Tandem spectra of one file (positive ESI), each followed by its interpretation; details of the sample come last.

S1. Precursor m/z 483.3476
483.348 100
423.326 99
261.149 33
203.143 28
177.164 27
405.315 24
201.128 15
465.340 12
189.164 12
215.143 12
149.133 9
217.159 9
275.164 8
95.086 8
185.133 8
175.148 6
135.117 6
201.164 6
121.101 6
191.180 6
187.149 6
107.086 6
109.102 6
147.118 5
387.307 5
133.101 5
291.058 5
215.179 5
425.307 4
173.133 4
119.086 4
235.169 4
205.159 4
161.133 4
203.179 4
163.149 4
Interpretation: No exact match. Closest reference: methyl betulonate, C=C(C)C1CCC2(C(=O)OC)CCC3(C)C(CCC4C5(C)CCC(=O)C(C)(C)C5CCC43C)C12 ([M+H]+ 469.3676), shifted by +13.9793 (+O -H2). Formula C31H46O4, [M+H]+. The link is tentative. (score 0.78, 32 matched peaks). It comes off at 5.5 min.
Fragment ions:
483.348: C31H47O4+ precursor
423.326: C29H43O2+ (C2H4O2 lost)
405.315: C29H41O+ (C2H6O3 lost)
275.164: C17H23O3+
261.149: C16H21O3+
235.169: C15H23O2+
217.159: C15H21O+
215.179: C16H23+
215.143: C15H19O+
203.179: C15H23+
203.143: C14H19O+
201.128: C14H17O+
191.180: C14H23+
185.133: C14H17+
177.164: C13H21+
175.148: C13H19+
163.149: C12H19+
135.117: C10H15+
119.086: C9H11+
109.102: C8H13+
107.086: C8H11+
95.086: C7H11+

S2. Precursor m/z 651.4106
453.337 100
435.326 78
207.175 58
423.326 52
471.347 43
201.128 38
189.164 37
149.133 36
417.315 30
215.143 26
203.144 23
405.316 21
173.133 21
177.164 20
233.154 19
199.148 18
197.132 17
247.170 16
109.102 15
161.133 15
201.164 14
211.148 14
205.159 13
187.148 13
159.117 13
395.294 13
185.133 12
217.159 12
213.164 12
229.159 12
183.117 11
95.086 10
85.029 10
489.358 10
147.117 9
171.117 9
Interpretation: Likely formula C36H58O10 ([M+H]+, ion C36H59O10+). It comes off at 5.9 min.
Fragment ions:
489.358: C30H49O5+ (C6H10O5 lost)
471.347: C30H47O4+ (C6H12O6 lost)
453.337: C30H45O3+ (C6H14O7 lost)
423.326: C29H43O2+
395.294: C27H39O2+
247.170: C16H23O2+
233.154: C15H21O2+
229.159: C16H21O+
217.159: C15H21O+
215.143: C15H19O+
213.164: C16H21+
211.148: C16H19+
207.175: C14H23O+
203.144: C14H19O+
201.128: C14H17O+
199.148: C15H19+
197.132: C15H17+
185.133: C14H17+
183.117: C14H15+
177.164: C13H21+
171.117: C13H15+
109.102: C8H13+
95.086: C7H11+
85.029: C4H5O2+

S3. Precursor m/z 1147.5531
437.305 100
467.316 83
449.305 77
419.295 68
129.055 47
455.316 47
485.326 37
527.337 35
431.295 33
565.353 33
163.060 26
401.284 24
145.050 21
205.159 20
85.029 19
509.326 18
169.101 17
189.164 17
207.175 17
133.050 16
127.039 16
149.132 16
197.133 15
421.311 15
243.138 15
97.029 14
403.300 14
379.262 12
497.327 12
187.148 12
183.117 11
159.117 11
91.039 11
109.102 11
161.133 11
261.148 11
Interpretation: The ion is C55H87O25+. It comes off at 5.9 min.
Fragment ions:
509.326: C32H45O5+
497.327: C31H45O5+
485.326: C30H45O5+
467.316: C30H43O4+
455.316: C29H43O4+
449.305: C30H41O3+
437.305: C29H41O3+
431.295: C30H39O2+
421.311: C29H41O2+
419.295: C29H39O2+
403.300: C29H39O+
401.284: C29H37O+
379.262: C26H35O2+
261.148: C16H21O3+
243.138: C16H19O2+
207.175: C14H23O+
197.133: C15H17+
183.117: C14H15+
169.101: C13H13+
163.060: C6H11O5+
145.050: C6H9O4+
133.050: C5H9O4+
129.055: C6H9O3+
127.039: C6H7O3+
109.102: C8H13+
97.029: C5H5O2+
91.039: C3H7O3+
85.029: C4H5O2+

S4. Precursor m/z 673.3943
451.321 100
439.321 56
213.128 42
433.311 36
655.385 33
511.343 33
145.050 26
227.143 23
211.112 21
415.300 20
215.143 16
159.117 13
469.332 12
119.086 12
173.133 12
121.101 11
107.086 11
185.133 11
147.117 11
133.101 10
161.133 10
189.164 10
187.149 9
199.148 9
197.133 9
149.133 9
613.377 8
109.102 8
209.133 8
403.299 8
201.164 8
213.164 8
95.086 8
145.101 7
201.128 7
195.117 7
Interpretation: The ion is C38H57O10+. It comes off at 5.5 min.
Fragment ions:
655.385: C38H55O9+ (H2O lost)
511.343: C32H47O5+ (C6H10O5 lost)
469.332: C30H45O4+
451.321: C30H43O3+
439.321: C29H43O3+
433.311: C30H41O2+
415.300: C30H39O+
403.299: C29H39O+
227.143: C16H19O+
215.143: C15H19O+
213.164: C16H21+
213.128: C15H17O+
211.112: C15H15O+
209.133: C16H17+
201.128: C14H17O+
199.148: C15H19+
197.133: C15H17+
195.117: C15H15+
185.133: C14H17+
145.101: C11H13+
145.050: C6H9O4+
119.086: C9H11+
109.102: C8H13+
107.086: C8H11+
95.086: C7H11+

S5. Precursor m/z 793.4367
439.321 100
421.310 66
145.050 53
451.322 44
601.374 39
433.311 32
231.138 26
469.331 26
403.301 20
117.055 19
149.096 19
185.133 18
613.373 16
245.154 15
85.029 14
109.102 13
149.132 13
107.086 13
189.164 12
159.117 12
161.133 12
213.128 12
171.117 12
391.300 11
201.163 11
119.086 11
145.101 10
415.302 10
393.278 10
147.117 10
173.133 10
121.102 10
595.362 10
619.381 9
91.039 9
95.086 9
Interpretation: The ion is C42H65O14+. It comes off at 5.4 min.
Fragment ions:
613.373: C36H53O8+ (C6H12O6 lost)
601.374: C35H53O8+ (C7H12O6 lost)
595.362: C36H51O7+ (C6H14O7 lost)
469.331: C30H45O4+
451.322: C30H43O3+
439.321: C29H43O3+
433.311: C30H41O2+
421.310: C29H41O2+
415.302: C30H39O+
403.301: C29H39O+
393.278: C27H37O2+
391.300: C28H39O+
245.154: C16H21O2+
231.138: C15H19O2+
213.128: C15H17O+
185.133: C14H17+
171.117: C13H15+
149.096: C10H13O+
145.101: C11H13+
145.050: C6H9O4+
119.086: C9H11+
117.055: C5H9O3+
109.102: C8H13+
107.086: C8H11+
95.086: C7H11+
91.039: C3H7O3+
85.029: C4H5O2+

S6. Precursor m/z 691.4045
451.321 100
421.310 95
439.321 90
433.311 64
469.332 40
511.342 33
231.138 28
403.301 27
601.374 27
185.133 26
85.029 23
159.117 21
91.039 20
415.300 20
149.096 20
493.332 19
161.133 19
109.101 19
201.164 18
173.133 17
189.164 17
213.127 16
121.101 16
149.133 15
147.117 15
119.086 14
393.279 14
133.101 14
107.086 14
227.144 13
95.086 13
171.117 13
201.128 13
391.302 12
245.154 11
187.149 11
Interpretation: The ion is C38H59O11+. It comes off at 6.0 min.
Fragment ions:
601.374: C35H53O8+ (C3H6O3 lost)
511.342: C32H47O5+ (C6H12O6 lost)
493.332: C32H45O4+ (C6H14O7 lost)
469.332: C30H45O4+
451.321: C30H43O3+
439.321: C29H43O3+
433.311: C30H41O2+
421.310: C29H41O2+
403.301: C29H39O+
393.279: C27H37O2+
391.302: C28H39O+
245.154: C16H21O2+
231.138: C15H19O2+
227.144: C16H19O+
213.127: C15H17O+
201.128: C14H17O+
185.133: C14H17+
171.117: C13H15+
149.096: C10H13O+
119.086: C9H11+
109.101: C8H13+
107.086: C8H11+
95.086: C7H11+
91.039: C3H7O3+
85.029: C4H5O2+

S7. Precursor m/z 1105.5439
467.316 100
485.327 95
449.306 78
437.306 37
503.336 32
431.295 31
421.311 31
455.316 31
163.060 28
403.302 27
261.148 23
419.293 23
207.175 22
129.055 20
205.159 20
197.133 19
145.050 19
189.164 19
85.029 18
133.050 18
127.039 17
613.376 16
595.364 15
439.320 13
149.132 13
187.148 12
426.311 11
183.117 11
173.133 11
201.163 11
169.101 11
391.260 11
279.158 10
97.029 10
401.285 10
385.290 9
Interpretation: Likely formula C53H84O24 ([M+H]+, ion C53H85O24+). Likely class: Prenol lipids. It comes off at 5.6 min.
Fragment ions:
613.376: C36H53O8+
503.336: C30H47O6+
485.327: C30H45O5+
467.316: C30H43O4+
455.316: C29H43O4+
449.306: C30H41O3+
439.320: C29H43O3+
437.306: C29H41O3+
431.295: C30H39O2+
426.311: C28H42O3+•
421.311: C29H41O2+
419.293: C29H39O2+
403.302: C29H39O+
401.285: C29H37O+
385.290: C29H37+
279.158: C16H23O4+
261.148: C16H21O3+
207.175: C14H23O+
197.133: C15H17+
183.117: C14H15+
169.101: C13H13+
163.060: C6H11O5+
145.050: C6H9O4+
133.050: C5H9O4+
129.055: C6H9O3+
127.039: C6H7O3+
97.029: C5H5O2+
85.029: C4H5O2+

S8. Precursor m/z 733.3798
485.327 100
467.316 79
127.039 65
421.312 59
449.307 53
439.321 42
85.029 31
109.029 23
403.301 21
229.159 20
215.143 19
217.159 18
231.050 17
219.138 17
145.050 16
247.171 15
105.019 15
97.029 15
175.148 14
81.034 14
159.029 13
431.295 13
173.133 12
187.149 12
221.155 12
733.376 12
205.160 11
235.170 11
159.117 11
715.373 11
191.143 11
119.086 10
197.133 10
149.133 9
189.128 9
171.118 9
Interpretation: Likely formula C39H56O13 ([M+H]+, ion C39H57O13+). It comes off at 5.6 min.
Fragment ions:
733.376: C39H57O13+ precursor
485.327: C30H45O5+
467.316: C30H43O4+
449.307: C30H41O3+
439.321: C29H43O3+
431.295: C30H39O2+
421.312: C29H41O2+
403.301: C29H39O+
247.171: C16H23O2+
235.170: C15H23O2+
231.050: C9H11O7+
229.159: C16H21O+
219.138: C14H19O2+
217.159: C15H21O+
215.143: C15H19O+
197.133: C15H17+
191.143: C13H19O+
189.128: C13H17O+
175.148: C13H19+
171.118: C13H15+
159.029: C6H7O5+
145.050: C6H9O4+
127.039: C6H7O3+
119.086: C9H11+
109.029: C6H5O2+
105.019: C3H5O4+
97.029: C5H5O2+
85.029: C4H5O2+
81.034: C5H5O+

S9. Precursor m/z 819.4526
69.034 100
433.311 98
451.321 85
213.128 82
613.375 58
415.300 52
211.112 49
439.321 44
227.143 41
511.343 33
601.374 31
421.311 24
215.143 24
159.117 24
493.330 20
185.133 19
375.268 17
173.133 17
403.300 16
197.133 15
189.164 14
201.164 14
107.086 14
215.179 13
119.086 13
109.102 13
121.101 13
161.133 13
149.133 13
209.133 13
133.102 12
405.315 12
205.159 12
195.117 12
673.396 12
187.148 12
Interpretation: The ion is C44H67O14+. It comes off at 6.0 min.
Fragment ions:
673.396: C38H57O10+ (C6H10O4 lost)
613.375: C36H53O8+
601.374: C35H53O8+
511.343: C32H47O5+
493.330: C32H45O4+
451.321: C30H43O3+
439.321: C29H43O3+
433.311: C30H41O2+
421.311: C29H41O2+
415.300: C30H39O+
405.315: C29H41O+
403.300: C29H39O+
375.268: C27H35O+
227.143: C16H19O+
215.179: C16H23+
215.143: C15H19O+
213.128: C15H17O+
211.112: C15H15O+
209.133: C16H17+
197.133: C15H17+
195.117: C15H15+
185.133: C14H17+
119.086: C9H11+
109.102: C8H13+
107.086: C8H11+
69.034: C4H5O+

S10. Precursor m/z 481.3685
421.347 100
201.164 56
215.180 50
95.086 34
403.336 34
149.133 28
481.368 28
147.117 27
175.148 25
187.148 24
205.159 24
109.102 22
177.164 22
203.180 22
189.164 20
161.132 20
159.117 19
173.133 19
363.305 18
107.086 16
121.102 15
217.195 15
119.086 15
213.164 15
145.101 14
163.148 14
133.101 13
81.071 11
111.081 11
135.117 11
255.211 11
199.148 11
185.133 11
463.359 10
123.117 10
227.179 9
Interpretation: The ion is C32H49O3+. Likely class: Prenol lipids. It comes off at 5.8 min.
Fragment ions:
481.368: C32H49O3+ precursor
463.359: C32H47O2+ (H2O lost)
421.347: C30H45O+ (C2H4O2 lost)
403.336: C30H43+ (C2H6O3 lost)
363.305: C27H39+ (C5H10O3 lost)
255.211: C19H27+
227.179: C17H23+
217.195: C16H25+
215.180: C16H23+
213.164: C16H21+
203.180: C15H23+
199.148: C15H19+
185.133: C14H17+
177.164: C13H21+
175.148: C13H19+
163.148: C12H19+
145.101: C11H13+
135.117: C10H15+
123.117: C9H15+
119.086: C9H11+
111.081: C7H11O+
109.102: C8H13+
107.086: C8H11+
95.086: C7H11+
81.071: C6H9+

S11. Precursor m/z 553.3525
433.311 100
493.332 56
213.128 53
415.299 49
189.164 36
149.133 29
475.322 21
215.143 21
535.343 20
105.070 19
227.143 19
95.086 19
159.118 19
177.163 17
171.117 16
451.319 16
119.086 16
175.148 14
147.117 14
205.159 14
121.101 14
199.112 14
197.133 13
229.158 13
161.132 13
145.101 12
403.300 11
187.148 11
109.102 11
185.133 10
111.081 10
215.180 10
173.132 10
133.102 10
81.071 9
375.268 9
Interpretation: The ion is C34H49O6+. It comes off at 5.9 min.
Fragment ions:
535.343: C34H47O5+ (H2O lost)
493.332: C32H45O4+ (C2H4O2 lost)
475.322: C32H43O3+ (C2H6O3 lost)
451.319: C30H43O3+ (C4H6O3 lost)
433.311: C30H41O2+ (C4H8O4 lost)
415.299: C30H39O+ (C4H10O5 lost)
403.300: C29H39O+ (C5H10O5 lost)
375.268: C27H35O+ (C7H14O5 lost)
229.158: C16H21O+
227.143: C16H19O+
215.180: C16H23+
215.143: C15H19O+
213.128: C15H17O+
199.112: C14H15O+
197.133: C15H17+
185.133: C14H17+
177.163: C13H21+
175.148: C13H19+
171.117: C13H15+
145.101: C11H13+
119.086: C9H11+
111.081: C7H11O+
109.102: C8H13+
105.070: C8H9+
95.086: C7H11+
81.071: C6H9+

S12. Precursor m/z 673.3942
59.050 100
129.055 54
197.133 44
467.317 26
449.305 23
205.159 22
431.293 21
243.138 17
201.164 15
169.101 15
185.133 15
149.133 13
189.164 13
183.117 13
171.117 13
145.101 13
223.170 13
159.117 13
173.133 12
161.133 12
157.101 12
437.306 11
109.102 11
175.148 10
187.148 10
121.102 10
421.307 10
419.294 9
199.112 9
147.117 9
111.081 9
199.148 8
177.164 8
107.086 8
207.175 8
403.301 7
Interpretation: The ion is C38H57O10+. It comes off at 5.9 min.
Fragment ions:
467.317: C30H43O4+
449.305: C30H41O3+
437.306: C29H41O3+
431.293: C30H39O2+
419.294: C29H39O2+
403.301: C29H39O+
243.138: C16H19O2+
223.170: C14H23O2+
207.175: C14H23O+
199.148: C15H19+
199.112: C14H15O+
197.133: C15H17+
185.133: C14H17+
183.117: C14H15+
177.164: C13H21+
175.148: C13H19+
171.117: C13H15+
169.101: C13H13+
157.101: C12H13+
145.101: C11H13+
129.055: C6H9O3+
111.081: C7H11O+
109.102: C8H13+
107.086: C8H11+
59.050: C3H7O+

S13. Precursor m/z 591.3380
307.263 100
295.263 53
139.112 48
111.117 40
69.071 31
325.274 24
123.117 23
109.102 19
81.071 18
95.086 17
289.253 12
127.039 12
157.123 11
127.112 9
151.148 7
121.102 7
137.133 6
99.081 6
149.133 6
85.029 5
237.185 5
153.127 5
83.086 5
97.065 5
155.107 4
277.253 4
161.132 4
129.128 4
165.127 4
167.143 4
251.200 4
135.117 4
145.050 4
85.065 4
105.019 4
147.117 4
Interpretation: The ion is C29H51O12+. This ion alone may not settle the call. It comes off at 5.3 min.
Fragment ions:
325.274: C20H37O3+
307.263: C20H35O2+
295.263: C19H35O2+
289.253: C20H33O+
277.253: C19H33O+
251.200: C16H27O2+
237.185: C15H25O2+
167.143: C11H19O+
165.127: C11H17O+
157.123: C9H17O2+
155.107: C9H15O2+
153.127: C10H17O+
151.148: C11H19+
145.050: C6H9O4+
139.112: C9H15O+
137.133: C10H17+
135.117: C10H15+
129.128: C8H17O+
127.112: C8H15O+
127.039: C6H7O3+
123.117: C9H15+
111.117: C8H15+
109.102: C8H13+
99.081: C6H11O+
97.065: C6H9O+
95.086: C7H11+
85.029: C4H5O2+
83.086: C6H11+
81.071: C6H9+
69.071: C5H9+

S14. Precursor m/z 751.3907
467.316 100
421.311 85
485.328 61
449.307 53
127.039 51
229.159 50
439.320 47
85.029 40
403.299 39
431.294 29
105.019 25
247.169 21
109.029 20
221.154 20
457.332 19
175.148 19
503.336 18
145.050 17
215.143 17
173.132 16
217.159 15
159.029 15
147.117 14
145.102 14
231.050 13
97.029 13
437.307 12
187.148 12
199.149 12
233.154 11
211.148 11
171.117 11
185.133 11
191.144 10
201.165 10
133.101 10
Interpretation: Likely formula C39H58O14 ([M+H]+, ion C39H59O14+). It comes off at 5.6 min.
Candidates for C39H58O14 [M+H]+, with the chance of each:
CC1(C)CCC2(C(=O)O)CCC3(C)C(=CCC4C5(C)CC(O)C(O)C(C)(C(=O)OC6OC(COC(=O)CC(=O)O)C(O)C(O)C6O)C5CCC43C)C2C1, p=10%
something else, p=90%
Fragment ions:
503.336: C30H47O6+
485.328: C30H45O5+
467.316: C30H43O4+
457.332: C29H45O4+
449.307: C30H41O3+
439.320: C29H43O3+
437.307: C29H41O3+
431.294: C30H39O2+
421.311: C29H41O2+
403.299: C29H39O+
247.169: C16H23O2+
233.154: C15H21O2+
231.050: C9H11O7+
229.159: C16H21O+
221.154: C14H21O2+
217.159: C15H21O+
215.143: C15H19O+
211.148: C16H19+
199.149: C15H19+
191.144: C13H19O+
185.133: C14H17+
175.148: C13H19+
171.117: C13H15+
159.029: C6H7O5+
145.102: C11H13+
145.050: C6H9O4+
127.039: C6H7O3+
109.029: C6H5O2+
105.019: C3H5O4+
97.029: C5H5O2+
85.029: C4H5O2+

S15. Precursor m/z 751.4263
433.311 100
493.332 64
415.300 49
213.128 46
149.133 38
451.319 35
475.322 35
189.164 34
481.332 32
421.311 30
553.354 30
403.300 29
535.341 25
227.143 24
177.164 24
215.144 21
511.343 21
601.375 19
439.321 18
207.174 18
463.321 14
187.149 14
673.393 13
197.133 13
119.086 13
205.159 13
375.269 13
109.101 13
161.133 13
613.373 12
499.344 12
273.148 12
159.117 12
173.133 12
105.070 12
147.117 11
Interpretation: Likely formula C40H62O13 ([M+H]+, ion C40H63O13+). It comes off at 5.9 min.
Fragment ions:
673.393: C38H57O10+ (C2H6O3 lost)
613.373: C36H53O8+ (C4H10O5 lost)
601.375: C35H53O8+ (C5H10O5 lost)
553.354: C34H49O6+ (C6H14O7 lost)
511.343: C32H47O5+
499.344: C31H47O5+
493.332: C32H45O4+
481.332: C31H45O4+
463.321: C31H43O3+
451.319: C30H43O3+
439.321: C29H43O3+
433.311: C30H41O2+
421.311: C29H41O2+
403.300: C29H39O+
375.269: C27H35O+
273.148: C17H21O3+
227.143: C16H19O+
215.144: C15H19O+
213.128: C15H17O+
207.174: C14H23O+
197.133: C15H17+
177.164: C13H21+
119.086: C9H11+
109.101: C8H13+
105.070: C8H9+

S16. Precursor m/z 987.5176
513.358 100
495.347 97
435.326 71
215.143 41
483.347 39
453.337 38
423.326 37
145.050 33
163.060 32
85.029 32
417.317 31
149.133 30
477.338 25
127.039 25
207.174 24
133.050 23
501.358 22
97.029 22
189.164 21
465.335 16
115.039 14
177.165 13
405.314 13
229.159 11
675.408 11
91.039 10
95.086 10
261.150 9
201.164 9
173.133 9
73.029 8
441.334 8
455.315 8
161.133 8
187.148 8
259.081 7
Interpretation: Likely formula C49H78O20 ([M+H]+, ion C49H79O20+). It comes off at 5.5 min.
Fragment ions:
675.408: C38H59O10+
513.358: C32H49O5+
501.358: C31H49O5+
495.347: C32H47O4+
483.347: C31H47O4+
477.338: C32H45O3+
465.335: C31H45O3+
455.315: C29H43O4+
453.337: C30H45O3+
435.326: C30H43O2+
423.326: C29H43O2+
417.317: C30H41O+
405.314: C29H41O+
261.150: C16H21O3+
259.081: C11H15O7+
229.159: C16H21O+
215.143: C15H19O+
207.174: C14H23O+
177.165: C13H21+
163.060: C6H11O5+
145.050: C6H9O4+
133.050: C5H9O4+
127.039: C6H7O3+
115.039: C5H7O3+
97.029: C5H5O2+
95.086: C7H11+
91.039: C3H7O3+
85.029: C4H5O2+
73.029: C3H5O2+

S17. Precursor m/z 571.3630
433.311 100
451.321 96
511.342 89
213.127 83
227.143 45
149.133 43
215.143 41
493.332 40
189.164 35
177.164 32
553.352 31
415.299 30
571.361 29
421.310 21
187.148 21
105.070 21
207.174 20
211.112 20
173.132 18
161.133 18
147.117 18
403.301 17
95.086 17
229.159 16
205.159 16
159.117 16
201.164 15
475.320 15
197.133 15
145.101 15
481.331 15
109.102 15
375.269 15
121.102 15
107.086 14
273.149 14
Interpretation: Likely formula C34H50O7 ([M+H]+, ion C34H51O7+). It comes off at 5.8 min.
Fragment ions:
571.361: C34H51O7+ precursor
553.352: C34H49O6+ (H2O lost)
511.342: C32H47O5+ (C2H4O2 lost)
493.332: C32H45O4+ (C2H6O3 lost)
481.331: C31H45O4+ (C3H6O3 lost)
475.320: C32H43O3+ (C2H8O4 lost)
451.321: C30H43O3+ (C4H8O4 lost)
433.311: C30H41O2+ (C4H10O5 lost)
421.310: C29H41O2+ (C5H10O5 lost)
403.301: C29H39O+ (C5H12O6 lost)
375.269: C27H35O+ (C7H16O6 lost)
273.149: C17H21O3+
229.159: C16H21O+
227.143: C16H19O+
215.143: C15H19O+
213.127: C15H17O+
211.112: C15H15O+
207.174: C14H23O+
197.133: C15H17+
177.164: C13H21+
145.101: C11H13+
109.102: C8H13+
107.086: C8H11+
105.070: C8H9+
95.086: C7H11+

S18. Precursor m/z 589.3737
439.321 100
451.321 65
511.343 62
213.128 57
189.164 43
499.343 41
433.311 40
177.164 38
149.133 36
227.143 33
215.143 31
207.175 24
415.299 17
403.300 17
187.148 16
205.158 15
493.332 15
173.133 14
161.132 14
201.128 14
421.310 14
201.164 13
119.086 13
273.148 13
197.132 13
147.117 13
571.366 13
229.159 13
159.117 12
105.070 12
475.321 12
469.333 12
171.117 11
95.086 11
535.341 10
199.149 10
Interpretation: Likely formula C34H52O8 ([M+H]+, ion C34H53O8+). It comes off at 5.9 min.
Fragment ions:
571.366: C34H51O7+ (H2O lost)
535.341: C34H47O5+ (3 H2O lost)
511.343: C32H47O5+ (C2H6O3 lost)
499.343: C31H47O5+ (C3H6O3 lost)
493.332: C32H45O4+ (C2H8O4 lost)
475.321: C32H43O3+ (C2H10O5 lost)
469.333: C30H45O4+ (C4H8O4 lost)
451.321: C30H43O3+ (C4H10O5 lost)
439.321: C29H43O3+ (C5H10O5 lost)
421.310: C29H41O2+ (C5H12O6 lost)
273.148: C17H21O3+
229.159: C16H21O+
227.143: C16H19O+
215.143: C15H19O+
213.128: C15H17O+
207.175: C14H23O+
201.128: C14H17O+
199.149: C15H19+
197.132: C15H17+
177.164: C13H21+
171.117: C13H15+
119.086: C9H11+
105.070: C8H9+
95.086: C7H11+

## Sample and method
Species: Jeffersonia diphylla
Acquired on: Orbitrap Fusion
Setting: botanical garden, adult live plants
Material: leaf
Project: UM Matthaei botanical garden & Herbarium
Keywords: Plant peptides
MassIVE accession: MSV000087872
